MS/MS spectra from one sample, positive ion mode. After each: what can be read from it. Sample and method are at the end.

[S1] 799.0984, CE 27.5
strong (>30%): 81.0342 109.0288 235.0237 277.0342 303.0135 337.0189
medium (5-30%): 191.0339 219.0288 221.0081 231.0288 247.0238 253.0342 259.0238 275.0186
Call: The ion is C35H27O22+. Likely class: Tannins. Confidence 0.99.
Peaks: m/z 81.0342 C5H5O+; m/z 109.0288 C6H5O2+; m/z 191.0339 C10H7O4+; m/z 219.0288 C11H7O5+; m/z 231.0288 C12H7O5+; m/z 235.0237 C11H7O6+; m/z 247.0238 C12H7O6+; m/z 253.0342 C11H9O7+; m/z 259.0238 C13H7O6+; m/z 275.0186 C13H7O7+; m/z 277.0342 C13H9O7+; m/z 337.0189 C14H9O10+

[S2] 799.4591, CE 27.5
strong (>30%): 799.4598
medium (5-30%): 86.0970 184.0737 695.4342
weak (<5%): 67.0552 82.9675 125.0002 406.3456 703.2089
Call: No confident match or formula.

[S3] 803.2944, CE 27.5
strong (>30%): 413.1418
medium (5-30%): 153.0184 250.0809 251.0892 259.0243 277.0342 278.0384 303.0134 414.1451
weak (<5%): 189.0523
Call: Unknown.

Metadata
Source given for the study: Persicaria chinensis
Instrument: Q Exactive
Title: Reference metabolome of Persicaria chinensis, several tissues, redundant spectra removed
